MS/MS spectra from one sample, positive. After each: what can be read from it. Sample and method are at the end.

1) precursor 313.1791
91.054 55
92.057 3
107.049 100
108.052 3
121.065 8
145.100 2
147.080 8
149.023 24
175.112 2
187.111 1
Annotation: Best ion formula, uncertain: C20H25O3+. Confidence 0.85. Observed at 664 s.
Peaks: 91.054 C7H7+; 107.049 C7H7O+; 121.065 C8H9O+; 147.080 C10H11O+; 149.023 C8H5O3+

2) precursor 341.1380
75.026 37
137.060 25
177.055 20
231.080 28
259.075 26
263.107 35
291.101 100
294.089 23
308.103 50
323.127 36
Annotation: The ion is C20H21O5+. Confidence 1.00. Observed at 623 s.
Peaks: 137.060 C8H9O2+; 177.055 C10H9O3+; 231.080 C17H11O+; 259.075 C18H11O2+ (loss of C2H10O3); 263.107 C18H15O2+ (loss of C2H6O3); 291.101 C19H15O3+ (loss of CH6O2); 294.089 C18H14O4+•; 308.103 C19H16O4+•; 323.127 C20H19O4+ (loss of H2O)

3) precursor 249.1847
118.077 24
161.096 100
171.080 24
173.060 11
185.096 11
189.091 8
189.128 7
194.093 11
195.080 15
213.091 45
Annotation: The ion is C16H25O2+. May be an in-source fragment. Confidence 0.95. Observed at 623 s.
Peaks: 118.077 C9H10+•; 161.096 C11H13O+ (loss of C5H12O); 189.128 C13H17O+ (loss of C3H8O)

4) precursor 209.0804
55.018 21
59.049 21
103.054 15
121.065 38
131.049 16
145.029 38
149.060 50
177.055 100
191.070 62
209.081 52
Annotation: Formula C11H12O4, ion [M+H]+. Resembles Sinapaldehyde (COc1cc(C=CC=O)cc(OC)c1O) but not peak for peak; possibly an isomer. Belongs to Benzenoids > Phenols. Observed at 641 s.
Peaks: 55.018 C3H3O+; 103.054 C8H7+; 121.065 C8H9O+ (loss of C3H4O3); 131.049 C9H7O+ (loss of C2H6O3); 145.029 C9H5O2+ (loss of C2H8O2); 149.060 C9H9O2+ (loss of C2H4O2); 177.055 C10H9O3+ (loss of CH4O); 191.070 C11H11O3+ (loss of H2O); 209.081 precursor

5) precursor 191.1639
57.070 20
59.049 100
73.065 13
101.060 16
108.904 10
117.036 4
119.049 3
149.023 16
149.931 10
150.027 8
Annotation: C10H23O3+; most likely C10H22O3 as [M+H]+. No structure assigned. Likely class: Organooxygen compounds. Confidence 0.97. Observed at 657 s.
Candidates for C10H22O3 [M+H]+, with the chance of each: 1-(1-butoxypropan-2-yloxy)propan-2-ol, CCCCOCC(C)OCC(C)O: 17%; 3-(3-butoxypropoxy)propan-1-ol, CCCCOCCCOCCCO (in silico): 3%; other: 80%
Peaks: 57.070 C4H9+; 59.049 C3H7O+; 73.065 C4H9O+; 101.060 C5H9O2+ (loss of C5H14O)

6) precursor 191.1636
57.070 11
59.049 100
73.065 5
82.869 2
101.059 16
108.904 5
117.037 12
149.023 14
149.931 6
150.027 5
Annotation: C10H23O3+; most likely C10H22O3 as [M+H]+. No structure assigned. Likely class: Organooxygen compounds. Confidence 0.97. Observed at 701 s.
Candidates for C10H22O3 [M+H]+, with the chance of each: 1-(1-butoxypropan-2-yloxy)propan-2-ol, CCCCOCC(C)OCC(C)O: 17%; 3-(3-butoxypropoxy)propan-1-ol, CCCCOCCCOCCCO (in silico): 3%; other: 80%
Peaks: 57.070 C4H9+; 59.049 C3H7O+; 73.065 C4H9O+; 101.059 C5H9O2+ (loss of C5H14O)

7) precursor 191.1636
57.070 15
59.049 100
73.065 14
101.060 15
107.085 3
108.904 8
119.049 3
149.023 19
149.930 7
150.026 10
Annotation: C10H23O3+; most likely C10H22O3 as [M+H]+. No structure assigned. Likely class: Organooxygen compounds. Confidence 0.97. Observed at 647 s.
Candidates for C10H22O3 [M+H]+, with the chance of each: 1-(1-butoxypropan-2-yloxy)propan-2-ol, CCCCOCC(C)OCC(C)O: 17%; 3-(3-butoxypropoxy)propan-1-ol, CCCCOCCCOCCCO (in silico): 3%; other: 80%
Peaks: 57.070 C4H9+; 59.049 C3H7O+; 73.065 C4H9O+; 101.060 C5H9O2+ (loss of C5H14O)

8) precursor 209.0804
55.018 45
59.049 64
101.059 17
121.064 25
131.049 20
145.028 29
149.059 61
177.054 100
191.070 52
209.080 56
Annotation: Formula C11H12O4, ion [M+H]+. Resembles Sinapaldehyde (COc1cc(C=CC=O)cc(OC)c1O) but not peak for peak; possibly an isomer. Class: Benzenoids > Phenols. Observed at 683 s.
Peaks: 55.018 C3H3O+; 121.064 C8H9O+ (loss of C3H4O3); 131.049 C9H7O+ (loss of C2H6O3); 145.028 C9H5O2+ (loss of C2H8O2); 149.059 C9H9O2+ (loss of C2H4O2); 177.054 C10H9O3+ (loss of CH4O); 191.070 C11H11O3+ (loss of H2O); 209.080 precursor

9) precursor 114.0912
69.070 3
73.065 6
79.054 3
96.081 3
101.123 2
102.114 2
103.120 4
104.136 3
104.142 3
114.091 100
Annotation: The ion is C6H12NO+. Confidence 1.00. Observed at 720 s.
Peaks: 69.070 C5H9+ (loss of CH3NO); 73.065 C4H9O+ (loss of C2H3N); 79.054 C6H7+ (loss of H2O + NH3); 96.081 C6H10N+ (loss of H2O); 114.091 precursor

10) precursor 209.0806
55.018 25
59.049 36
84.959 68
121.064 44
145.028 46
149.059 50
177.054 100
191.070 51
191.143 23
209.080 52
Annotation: The ion is C11H13O4+. Confidence 1.00. Observed at 605 s.
Candidates for C11H12O4 [M+H]+, with the chance of each: Sinapaldehyde, COc1cc(C=CC=O)cc(OC)c1O: 19%; Methyl ferulate, COC(=O)C=Cc1ccc(O)c(OC)c1: 6%; other: 75%
Peaks: 55.018 C3H3O+; 59.049 C3H7O+; 121.064 C8H9O+ (loss of C3H4O3); 145.028 C9H5O2+ (loss of C2H8O2); 149.059 C9H9O2+ (loss of C2H4O2); 177.054 C10H9O3+ (loss of CH4O); 191.070 C11H11O3+ (loss of H2O); 209.080 precursor

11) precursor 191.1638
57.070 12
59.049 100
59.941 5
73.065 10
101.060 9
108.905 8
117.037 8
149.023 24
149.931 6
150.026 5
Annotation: C10H23O3+; most likely C10H22O3 as [M+H]+. No structure assigned. Likely class: Organooxygen compounds. Confidence 0.97. Observed at 690 s.
Candidates for C10H22O3 [M+H]+, with the chance of each: 1-(1-butoxypropan-2-yloxy)propan-2-ol, CCCCOCC(C)OCC(C)O: 17%; 3-(3-butoxypropoxy)propan-1-ol, CCCCOCCCOCCCO (in silico): 3%; other: 80%
Peaks: 57.070 C4H9+; 59.049 C3H7O+; 73.065 C4H9O+; 101.060 C5H9O2+ (loss of C5H14O)

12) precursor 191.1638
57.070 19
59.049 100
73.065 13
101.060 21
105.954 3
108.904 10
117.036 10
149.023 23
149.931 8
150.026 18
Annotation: C10H23O3+; most likely C10H22O3 as [M+H]+. No structure assigned. Likely class: Organooxygen compounds. Confidence 0.97. Observed at 679 s.
Candidates for C10H22O3 [M+H]+, with the chance of each: 1-(1-butoxypropan-2-yloxy)propan-2-ol, CCCCOCC(C)OCC(C)O: 17%; 3-(3-butoxypropoxy)propan-1-ol, CCCCOCCCOCCCO (in silico): 3%; other: 80%
Peaks: 57.070 C4H9+; 59.049 C3H7O+; 73.065 C4H9O+; 101.060 C5H9O2+ (loss of C5H14O)

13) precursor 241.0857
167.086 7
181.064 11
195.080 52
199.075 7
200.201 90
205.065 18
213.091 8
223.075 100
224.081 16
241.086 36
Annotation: C15H13O3+; most likely C15H12O3 as [M+H]+. No structure assigned. Confidence 0.94. Observed at 620 s.
Candidates for C15H12O3 [M+H]+, with the chance of each: Xyloidone, CC1(C)C=CC2=C(O1)C(=O)c1ccccc1C2=O: 27%; CC=CC1CC2=C(O1)C(=O)c1ccccc1C2=O: 8%; CC1(C)C=CC2=C(O1)c1ccccc1C(=O)C2=O: 5%; CC12CC3=C(CC1O2)C(=O)c1ccccc1C3=O: 4%; C=C(C)C1(C)OC2=C1C(=O)c1ccccc1C2=O (in silico): 3%; other: 53%
Peaks: 167.086 C13H11+ (loss of C2H2O3); 181.064 C13H9O+ (loss of C2H4O2); 195.080 C14H11O+ (loss of CH2O2); 199.075 C13H11O2+ (loss of C2H2O); 205.065 C15H9O+ (loss of 2 H2O); 213.091 C14H13O2+ (loss of CO); 223.075 C15H11O2+ (loss of H2O); 241.086 precursor

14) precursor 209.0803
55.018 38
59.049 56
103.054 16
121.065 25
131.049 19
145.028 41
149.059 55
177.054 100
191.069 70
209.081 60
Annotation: Formula C11H12O4, ion [M+H]+. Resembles Sinapaldehyde (c1c(C=CC=O)cc(OC)c(O)c1OC) but not peak for peak; possibly an isomer. Class: Phenols. Observed at 662 s.
Peaks: 55.018 C3H3O+; 103.054 C8H7+; 121.065 C8H9O+ (loss of C3H4O3); 131.049 C9H7O+ (loss of C2H6O3); 145.028 C9H5O2+ (loss of C2H8O2); 149.059 C9H9O2+ (loss of C2H4O2); 177.054 C10H9O3+ (loss of CH4O); 191.069 C11H11O3+ (loss of H2O); 209.081 precursor

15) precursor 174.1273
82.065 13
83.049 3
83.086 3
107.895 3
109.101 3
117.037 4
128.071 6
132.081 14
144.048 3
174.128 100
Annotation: The ion is C12H16N+. Confidence 0.98. Observed at 659 s.
Peaks: 82.065 C5H8N+ (loss of C7H8); 83.086 C6H11+ (loss of C6H5N); 109.101 C8H13+ (loss of C4H3N); 132.081 C9H10N+ (loss of C3H6); 174.128 precursor

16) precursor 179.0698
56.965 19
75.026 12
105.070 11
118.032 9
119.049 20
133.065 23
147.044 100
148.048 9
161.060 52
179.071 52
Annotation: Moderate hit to Coniferyl aldehyde, c1cc(O)c(OC)cc1C=CC=O; C10H10O3 as [M+H]+. The formula is firmer than the structure. Belongs to Benzenoids / Phenols. Observed at 613 s.
Peaks: 105.070 C8H9+ (loss of C2H2O3); 119.049 C8H7O+ (loss of C2H4O2); 133.065 C9H9O+ (loss of CH2O2); 147.044 C9H7O2+ (loss of CH4O); 161.060 C10H9O2+ (loss of H2O); 179.071 precursor

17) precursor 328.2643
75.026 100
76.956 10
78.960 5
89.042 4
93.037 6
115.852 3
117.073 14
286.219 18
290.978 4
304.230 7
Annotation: Not annotated. Observed at 704 s.

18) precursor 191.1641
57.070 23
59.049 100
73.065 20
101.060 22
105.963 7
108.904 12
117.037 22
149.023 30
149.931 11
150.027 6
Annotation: C10H23O3+; most likely C10H22O3 as [M+H]+. No structure assigned. Likely class: Organooxygen compounds. Confidence 0.97. Observed at 723 s.
Candidates for C10H22O3 [M+H]+, with the chance of each: 1-(1-butoxypropan-2-yloxy)propan-2-ol, CCCCOCC(C)OCC(C)O: 17%; 3-(3-butoxypropoxy)propan-1-ol, CCCCOCCCOCCCO (in silico): 3%; other: 80%
Peaks: 57.070 C4H9+; 59.049 C3H7O+; 73.065 C4H9O+; 101.060 C5H9O2+ (loss of C5H14O)

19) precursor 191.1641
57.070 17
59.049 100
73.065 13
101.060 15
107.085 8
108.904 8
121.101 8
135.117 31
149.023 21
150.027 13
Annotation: C10H23O3+; most likely C10H22O3 as [M+H]+. No structure assigned. Likely class: Organooxygen compounds. Confidence 0.94. Observed at 636 s.
Candidates for C10H22O3 [M+H]+, with the chance of each: 1-(1-butoxypropan-2-yloxy)propan-2-ol, CCCCOCC(C)OCC(C)O: 17%; 3-(3-butoxypropoxy)propan-1-ol, CCCCOCCCOCCCO (in silico): 3%; other: 80%
Peaks: 57.070 C4H9+; 59.049 C3H7O+; 73.065 C4H9O+; 101.060 C5H9O2+ (loss of C5H14O); 107.085 C8H11+ (loss of C2H12O3); 121.101 C9H13+ (loss of CH10O3)

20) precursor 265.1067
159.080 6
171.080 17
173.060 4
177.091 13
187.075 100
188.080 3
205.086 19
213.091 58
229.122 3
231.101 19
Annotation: The ion is C14H17O5+. Confidence 0.98. Observed at 621 s.
Peaks: 159.080 C11H11O+; 171.080 C12H11O+ (loss of C2H6O4); 173.060 C11H9O2+ (loss of C3H8O3); 177.091 C11H13O2+ (loss of C3H4O3); 187.075 C12H11O2+ (loss of C2H6O3); 205.086 C12H13O3+ (loss of C2H4O2)

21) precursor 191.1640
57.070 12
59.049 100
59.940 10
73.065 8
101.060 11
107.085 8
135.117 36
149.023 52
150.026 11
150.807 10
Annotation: C10H23O3+; most likely C10H22O3 as [M+H]+. No structure assigned. Likely class: Organooxygen compounds. Confidence 0.92. Observed at 625 s.
Candidates for C10H22O3 [M+H]+, with the chance of each: 1-(1-butoxypropan-2-yloxy)propan-2-ol, CCCCOCC(C)OCC(C)O: 17%; 3-(3-butoxypropoxy)propan-1-ol, CCCCOCCCOCCCO (in silico): 3%; other: 80%
Peaks: 57.070 C4H9+; 59.049 C3H7O+; 73.065 C4H9O+; 101.060 C5H9O2+ (loss of C5H14O); 107.085 C8H11+ (loss of C2H12O3)

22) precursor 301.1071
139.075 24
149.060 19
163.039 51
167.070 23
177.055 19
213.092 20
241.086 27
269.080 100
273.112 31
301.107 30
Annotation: The ion is C17H17O5+. Confidence 1.00. Observed at 606 s.
Peaks: 139.075 C8H11O2+; 149.060 C9H9O2+; 163.039 C9H7O3+; 167.070 C9H11O3+; 177.055 C10H9O3+; 213.092 C14H13O2+ (loss of C3H4O3); 241.086 C15H13O3+ (loss of C2H4O2); 269.080 C16H13O4+ (loss of CH4O); 273.112 C16H17O4+ (loss of CO); 301.107 precursor

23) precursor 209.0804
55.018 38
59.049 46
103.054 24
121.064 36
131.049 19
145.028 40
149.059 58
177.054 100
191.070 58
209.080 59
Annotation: C11H12O4, [M+H]+: Sinapaldehyde or an isomer (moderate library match). COc1cc(C=CC=O)cc(OC)c1O. (Benzenoids / Phenols). Observed at 673 s.
Peaks: 55.018 C3H3O+; 103.054 C8H7+; 121.064 C8H9O+ (loss of C3H4O3); 131.049 C9H7O+ (loss of C2H6O3); 145.028 C9H5O2+ (loss of C2H8O2); 149.059 C9H9O2+ (loss of C2H4O2); 177.054 C10H9O3+ (loss of CH4O); 191.070 C11H11O3+ (loss of H2O); 209.080 precursor

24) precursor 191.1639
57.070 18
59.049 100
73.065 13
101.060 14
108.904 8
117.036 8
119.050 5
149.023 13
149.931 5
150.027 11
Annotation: C10H23O3+; most likely C10H22O3 as [M+H]+. No structure assigned. Likely class: Organooxygen compounds. Confidence 0.97. Observed at 668 s.
Candidates for C10H22O3 [M+H]+, with the chance of each: 1-(1-butoxypropan-2-yloxy)propan-2-ol, CCCCOCC(C)OCC(C)O: 17%; 3-(3-butoxypropoxy)propan-1-ol, CCCCOCCCOCCCO (in silico): 3%; other: 80%
Peaks: 57.070 C4H9+; 59.049 C3H7O+; 73.065 C4H9O+; 101.060 C5H9O2+ (loss of C5H14O)

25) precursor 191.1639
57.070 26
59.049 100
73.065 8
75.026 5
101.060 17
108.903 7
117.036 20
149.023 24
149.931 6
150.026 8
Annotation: C10H23O3+; most likely C10H22O3 as [M+H]+. No structure assigned. Likely class: Organooxygen compounds. Confidence 0.97. Observed at 733 s.
Candidates for C10H22O3 [M+H]+, with the chance of each: 1-(1-butoxypropan-2-yloxy)propan-2-ol, CCCCOCC(C)OCC(C)O: 17%; 3-(3-butoxypropoxy)propan-1-ol, CCCCOCCCOCCCO (in silico): 3%; other: 80%
Peaks: 57.070 C4H9+; 59.049 C3H7O+; 73.065 C4H9O+; 101.060 C5H9O2+ (loss of C5H14O)

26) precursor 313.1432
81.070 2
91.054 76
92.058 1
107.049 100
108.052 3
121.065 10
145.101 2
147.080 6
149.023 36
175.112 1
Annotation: C19H21O4+; most likely C19H20O4 as [M+H]+. No structure assigned. Confidence 0.99. Observed at 663 s.
Peaks: 91.054 C7H7+; 107.049 C7H7O+; 121.065 C8H9O+; 147.080 C10H11O+; 149.023 C8H5O3+

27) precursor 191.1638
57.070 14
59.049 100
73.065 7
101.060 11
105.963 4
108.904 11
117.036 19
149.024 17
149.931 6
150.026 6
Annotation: C10H23O3+; most likely C10H22O3 as [M+H]+. No structure assigned. Likely class: Organooxygen compounds. Confidence 0.97. Observed at 712 s.
Candidates for C10H22O3 [M+H]+, with the chance of each: 1-(1-butoxypropan-2-yloxy)propan-2-ol, CCCCOCC(C)OCC(C)O: 17%; 3-(3-butoxypropoxy)propan-1-ol, CCCCOCCCOCCCO (in silico): 3%; other: 80%
Peaks: 57.070 C4H9+; 59.049 C3H7O+; 73.065 C4H9O+; 101.060 C5H9O2+ (loss of C5H14O)

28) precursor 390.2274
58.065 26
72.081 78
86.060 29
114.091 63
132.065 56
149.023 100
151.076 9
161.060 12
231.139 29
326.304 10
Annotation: The ion is C22H32NO5+. Confidence 0.99. Observed at 624 s.
Peaks: 58.065 C3H8N+; 72.081 C4H10N+; 86.060 C4H8NO+; 114.091 C6H12NO+; 132.065 C5H10NO3+; 149.023 C8H5O3+; 161.060 C10H9O2+

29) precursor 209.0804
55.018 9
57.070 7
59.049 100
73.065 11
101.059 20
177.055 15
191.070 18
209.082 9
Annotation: The ion is C11H13O4+. Confidence 0.99. Observed at 720 s.
Peaks: 55.018 C3H3O+; 57.070 C4H9+; 59.049 C3H7O+; 73.065 C4H9O+; 101.059 C5H9O2+; 177.055 C10H9O3+ (loss of CH4O); 191.070 C11H11O3+ (loss of H2O); 209.082 precursor

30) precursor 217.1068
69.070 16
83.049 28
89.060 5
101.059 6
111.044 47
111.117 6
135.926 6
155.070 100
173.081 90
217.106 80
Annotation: The ion is C10H17O5+. Confidence 0.93. Observed at 668 s.
Peaks: 69.070 C5H9+; 83.049 C5H7O+; 89.060 C4H9O2+; 101.059 C5H9O2+; 111.044 C6H7O2+; 111.117 C8H15+; 155.070 C8H11O3+ (loss of C2H6O2); 173.081 C8H13O4+ (loss of C2H4O); 217.106 precursor

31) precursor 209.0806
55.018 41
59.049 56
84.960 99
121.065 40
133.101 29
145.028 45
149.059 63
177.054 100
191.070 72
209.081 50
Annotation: The ion is C11H13O4+. Confidence 1.00. Observed at 616 s.
Candidates for C11H12O4 [M+H]+, with the chance of each: Sinapaldehyde, COc1cc(C=CC=O)cc(OC)c1O: 19%; Methyl ferulate, COC(=O)C=Cc1ccc(O)c(OC)c1: 6%; other: 75%
Peaks: 55.018 C3H3O+; 59.049 C3H7O+; 121.065 C8H9O+ (loss of C3H4O3); 145.028 C9H5O2+ (loss of C2H8O2); 149.059 C9H9O2+ (loss of C2H4O2); 177.054 C10H9O3+ (loss of CH4O); 191.070 C11H11O3+ (loss of H2O); 209.081 precursor

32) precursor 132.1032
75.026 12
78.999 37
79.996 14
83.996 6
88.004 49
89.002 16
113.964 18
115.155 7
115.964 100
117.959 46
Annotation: Unknown. Observed at 679 s.

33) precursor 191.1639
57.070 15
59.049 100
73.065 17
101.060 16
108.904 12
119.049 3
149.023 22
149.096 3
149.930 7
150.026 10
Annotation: C10H23O3+; most likely C10H22O3 as [M+H]+. No structure assigned. Likely class: Organooxygen compounds. Confidence 0.96. Observed at 615 s.
Candidates for C10H22O3 [M+H]+, with the chance of each: 1-(1-butoxypropan-2-yloxy)propan-2-ol, CCCCOCC(C)OCC(C)O: 17%; 3-(3-butoxypropoxy)propan-1-ol, CCCCOCCCOCCCO (in silico): 3%; other: 80%
Peaks: 57.070 C4H9+; 59.049 C3H7O+; 73.065 C4H9O+; 101.060 C5H9O2+ (loss of C5H14O)

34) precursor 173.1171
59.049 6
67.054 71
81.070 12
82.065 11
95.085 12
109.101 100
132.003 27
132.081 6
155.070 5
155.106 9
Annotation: C9H17O3+; most likely C9H16O3 as [M+H]+. No structure assigned. Confidence 0.98. Observed at 609 s.
Peaks: 59.049 C3H7O+; 67.054 C5H7+; 81.070 C6H9+ (loss of C3H8O3); 95.085 C7H11+ (loss of C2H6O3); 109.101 C8H13+ (loss of CH2O2 + H2O); 155.106 C9H15O2+ (loss of H2O)

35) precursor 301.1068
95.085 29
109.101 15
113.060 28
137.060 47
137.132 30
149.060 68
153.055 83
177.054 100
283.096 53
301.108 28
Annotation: C17H17O5+; most likely C17H16O5 as [M+H]+. No structure assigned. Confidence 0.96. Observed at 623 s.
Candidates for C17H16O5 [M+H]+, with the chance of each: Variabilin, COc1ccc2c(c1)OCC1(O)c3ccc(OC)cc3OC21: 19%; other: 81%
Peaks: 95.085 C7H11+; 113.060 C6H9O2+; 137.060 C8H9O2+; 149.060 C9H9O2+; 153.055 C8H9O3+; 177.054 C10H9O3+; 283.096 C17H15O4+ (loss of H2O); 301.108 precursor

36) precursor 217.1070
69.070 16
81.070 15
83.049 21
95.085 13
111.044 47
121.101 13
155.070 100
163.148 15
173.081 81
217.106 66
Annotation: The ion is C10H17O5+. Confidence 0.93. Observed at 611 s.
Peaks: 69.070 C5H9+; 81.070 C6H9+; 83.049 C5H7O+; 95.085 C7H11+; 111.044 C6H7O2+; 121.101 C9H13+ (loss of CH4O5); 155.070 C8H11O3+ (loss of C2H6O2); 173.081 C8H13O4+ (loss of C2H4O); 217.106 precursor

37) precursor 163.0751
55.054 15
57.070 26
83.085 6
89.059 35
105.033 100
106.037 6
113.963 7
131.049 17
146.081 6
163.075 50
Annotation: The ion is C10H11O2+. Confidence 1.00. Observed at 664 s.
Candidates for C10H10O2 [M+H]+, with the chance of each: Benzoylacetone, CC(=O)CC(=O)c1ccccc1: 48%; Allyl benzoate, C=CCOC(=O)c1ccccc1: 10%; other: 42%
Peaks: 55.054 C4H7+; 105.033 C7H5O+ (loss of C3H6O); 131.049 C9H7O+ (loss of CH4O); 163.075 precursor

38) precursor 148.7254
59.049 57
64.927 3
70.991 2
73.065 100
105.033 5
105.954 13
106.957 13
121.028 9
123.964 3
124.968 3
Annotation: No annotation. Observed at 730 s.

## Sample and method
Listed for the study as a whole: Aspergillaceae sp., Meruliaceae sp.
Instrument: Q Exactive Plus
Preparation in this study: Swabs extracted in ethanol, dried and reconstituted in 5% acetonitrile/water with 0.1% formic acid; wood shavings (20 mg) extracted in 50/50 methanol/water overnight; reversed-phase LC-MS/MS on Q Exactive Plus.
Extract: 50/50 methanol/water
Material: unwetted wood shavings
Study: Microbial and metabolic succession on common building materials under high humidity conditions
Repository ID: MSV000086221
